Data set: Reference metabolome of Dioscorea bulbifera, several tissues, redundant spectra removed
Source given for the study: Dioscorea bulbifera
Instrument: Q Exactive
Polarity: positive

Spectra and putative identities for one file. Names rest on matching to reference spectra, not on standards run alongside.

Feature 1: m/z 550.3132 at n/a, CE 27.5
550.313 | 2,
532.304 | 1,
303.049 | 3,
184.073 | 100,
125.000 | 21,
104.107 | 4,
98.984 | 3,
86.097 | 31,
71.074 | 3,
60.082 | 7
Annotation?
The ion is C26H49NO9P+.
Peaks:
  60.082: C3H10N+
  86.097: C5H12N+
  104.107: C5H14NO+
  125.000: C2H6O4P+
  184.073: C5H15NO4P+
  550.313: C26H49NO9P+ precursor

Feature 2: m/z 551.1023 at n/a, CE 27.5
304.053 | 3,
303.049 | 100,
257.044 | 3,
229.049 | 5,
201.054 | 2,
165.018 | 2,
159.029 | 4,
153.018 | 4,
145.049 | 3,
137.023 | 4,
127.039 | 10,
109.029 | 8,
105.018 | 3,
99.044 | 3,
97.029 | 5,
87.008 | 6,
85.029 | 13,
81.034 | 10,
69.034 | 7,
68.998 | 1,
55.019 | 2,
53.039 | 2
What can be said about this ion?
[M+H]+, C24H22O15, O=C(O)CC(=O)OCC1OC(Oc2c(-c3ccc(O)c(O)c3)oc3cc(O)cc(O)c3c2=O)C(O)C(O)C1O, Quercetin 3-O-malonylglucoside [level 2] Regioisomers cannot be ruled out by MS2.
Peaks:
  53.039: C4H5+
  55.019: C3H3O+
  68.998: C3HO2+
  69.034: C4H5O+
  81.034: C5H5O+
  85.029: C4H5O2+
  87.008: C3H3O3+
  97.029: C5H5O2+
  99.044: C5H7O2+
  105.018: C3H5O4+
  109.029: C6H5O2+
  127.039: C6H7O3+
  137.023: C7H5O3+
  145.049: C6H9O4+
  153.018: C7H5O4+
  159.029: C6H7O5+
  165.018: C8H5O4+
  201.054: C12H9O3+
  229.049: C13H9O4+
  257.044: C14H9O5+
  303.049: C15H11O7+

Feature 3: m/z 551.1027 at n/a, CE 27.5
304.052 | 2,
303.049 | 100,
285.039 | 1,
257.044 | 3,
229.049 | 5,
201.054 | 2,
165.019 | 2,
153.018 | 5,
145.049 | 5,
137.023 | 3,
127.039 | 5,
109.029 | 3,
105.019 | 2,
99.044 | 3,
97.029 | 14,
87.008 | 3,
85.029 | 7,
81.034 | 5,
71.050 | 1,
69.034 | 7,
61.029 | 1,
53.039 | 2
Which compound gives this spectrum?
[M+H]+, C24H22O15, o1c(-c2ccc(O)c(O)c2)c(OC2OC(COC(=O)CC(=O)O)C(O)C(O)C2O)c(=O)c2c(O)cc(O)cc12, Quercetin 3-O-malonylglucoside [level 2] Stereochemistry is not determined.
Peaks:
  53.039: C4H5+
  61.029: C2H5O2+
  69.034: C4H5O+
  71.050: C4H7O+
  81.034: C5H5O+
  85.029: C4H5O2+
  87.008: C3H3O3+
  97.029: C5H5O2+
  99.044: C5H7O2+
  105.019: C3H5O4+
  109.029: C6H5O2+
  127.039: C6H7O3+
  137.023: C7H5O3+
  145.049: C6H9O4+
  153.018: C7H5O4+
  165.019: C8H5O4+
  201.054: C12H9O3+
  229.049: C13H9O4+
  257.044: C14H9O5+
  285.039: C15H9O6+
  303.049: C15H11O7+

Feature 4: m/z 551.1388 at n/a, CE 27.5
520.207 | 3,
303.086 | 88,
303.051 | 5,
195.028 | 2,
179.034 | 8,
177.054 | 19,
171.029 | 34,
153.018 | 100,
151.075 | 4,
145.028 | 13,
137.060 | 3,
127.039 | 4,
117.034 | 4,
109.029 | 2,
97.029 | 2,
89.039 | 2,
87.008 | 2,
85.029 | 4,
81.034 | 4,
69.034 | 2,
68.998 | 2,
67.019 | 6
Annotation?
C25H27O14+; most likely C25H26O14 as [M+H]+. No structure assigned. Class: Flavonoids.
Peaks:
  67.019: C4H3O+
  81.034: C5H5O+
  85.029: C4H5O2+
  117.034: C8H5O+
  145.028: C9H5O2+
  151.075: C9H11O2+
  153.018: C7H5O4+
  171.029: C7H7O5+
  177.054: C10H9O3+
  179.034: C9H7O4+
  303.086: C16H15O6+
Possible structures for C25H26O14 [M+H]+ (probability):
  COc1ccc(C2CC(=O)c3c(O)cc(OC4OC(COC(=O)CC(=O)O)C(O)C(O)C4O)cc3O2)cc1O (in silico): 19%
  other: 81%

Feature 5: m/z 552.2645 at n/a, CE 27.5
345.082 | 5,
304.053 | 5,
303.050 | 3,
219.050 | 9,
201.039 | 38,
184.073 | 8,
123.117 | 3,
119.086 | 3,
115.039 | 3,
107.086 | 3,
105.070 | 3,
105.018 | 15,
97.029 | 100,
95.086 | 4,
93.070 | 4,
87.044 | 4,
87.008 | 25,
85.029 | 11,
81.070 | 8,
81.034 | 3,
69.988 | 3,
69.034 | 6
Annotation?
C24H42NO13+; most likely C24H38O13 as [M+NH4]+. No structure assigned.
Peaks:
  69.034: C4H5O+
  81.070: C6H9+
  85.029: C4H5O2+
  87.008: C3H3O3+
  93.070: C7H9+
  95.086: C7H11+
  97.029: C5H5O2+
  105.018: C3H5O4+
  201.039: C8H9O6+
  219.050: C8H11O7+

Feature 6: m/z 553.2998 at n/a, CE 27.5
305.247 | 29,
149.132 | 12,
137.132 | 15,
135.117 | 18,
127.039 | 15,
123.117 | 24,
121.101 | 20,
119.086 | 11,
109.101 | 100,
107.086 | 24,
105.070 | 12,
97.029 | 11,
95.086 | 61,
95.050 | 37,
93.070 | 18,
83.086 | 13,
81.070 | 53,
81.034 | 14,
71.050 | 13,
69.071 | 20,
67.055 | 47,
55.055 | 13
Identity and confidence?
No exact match. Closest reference: a known compound, C=C1CCC2C(C)(COC3OC(COC(=O)CC(=O)O)C(O)C(O)C3O)CCCC2(C)C1CCC1=CCOC1=O ([M+H]+ 567.2800), shifted by -13.9793 (+H2 -O). That gives C29H44O10 ([M+H]+). The formula is firmer than the structure.
Peaks:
  55.055: C4H7+
  67.055: C5H7+
  69.071: C5H9+
  71.050: C4H7O+
  81.034: C5H5O+
  81.070: C6H9+
  83.086: C6H11+
  93.070: C7H9+
  95.050: C6H7O+
  95.086: C7H11+
  97.029: C5H5O2+
  105.070: C8H9+
  107.086: C8H11+
  109.101: C8H13+
  119.086: C9H11+
  121.101: C9H13+
  123.117: C9H15+
  127.039: C6H7O3+
  135.117: C10H15+
  149.132: C11H17+

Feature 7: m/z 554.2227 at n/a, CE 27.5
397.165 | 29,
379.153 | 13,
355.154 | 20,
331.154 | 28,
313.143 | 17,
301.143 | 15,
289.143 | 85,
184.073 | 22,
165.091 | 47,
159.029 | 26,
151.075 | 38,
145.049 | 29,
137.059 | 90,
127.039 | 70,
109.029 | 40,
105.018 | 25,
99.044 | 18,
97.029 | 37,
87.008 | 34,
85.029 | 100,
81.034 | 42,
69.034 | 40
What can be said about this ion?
C26H36NO12+; most likely C26H32O12 as [M+NH4]+. No structure assigned.
Peaks:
  69.034: C4H5O+
  81.034: C5H5O+
  85.029: C4H5O2+
  87.008: C3H3O3+
  97.029: C5H5O2+
  99.044: C5H7O2+
  105.018: C3H5O4+
  109.029: C6H5O2+
  127.039: C6H7O3+
  137.059: C8H9O2+
  145.049: C6H9O4+
  151.075: C9H11O2+
  159.029: C6H7O5+
  165.091: C10H13O2+
  184.073: C9H12O4+•
  289.143: C17H21O4+
  301.143: C18H21O4+
  313.143: C19H21O4+
  331.154: C19H23O5+
  355.154: C21H23O5+ (loss of C5H13NO7)
  379.153: C23H23O5+ (loss of C3H13NO7)
  397.165: C23H25O6+ (loss of C3H11NO6)

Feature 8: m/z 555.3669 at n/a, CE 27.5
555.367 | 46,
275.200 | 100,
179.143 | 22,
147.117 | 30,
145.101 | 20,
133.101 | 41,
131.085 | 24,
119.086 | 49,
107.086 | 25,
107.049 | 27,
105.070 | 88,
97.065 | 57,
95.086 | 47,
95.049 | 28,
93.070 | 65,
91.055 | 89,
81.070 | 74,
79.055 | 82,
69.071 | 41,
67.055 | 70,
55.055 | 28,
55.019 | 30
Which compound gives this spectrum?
The ion is C34H51O6+.
Peaks:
  55.019: C3H3O+
  55.055: C4H7+
  67.055: C5H7+
  69.071: C5H9+
  79.055: C6H7+
  81.070: C6H9+
  91.055: C7H7+
  93.070: C7H9+
  95.049: C6H7O+
  95.086: C7H11+
  97.065: C6H9O+
  105.070: C8H9+
  107.049: C7H7O+
  107.086: C8H11+
  119.086: C9H11+
  131.085: C10H11+
  133.101: C10H13+
  145.101: C11H13+
  147.117: C11H15+
  179.143: C12H19O+
  275.200: C18H27O2+
  555.367: C34H51O6+ precursor
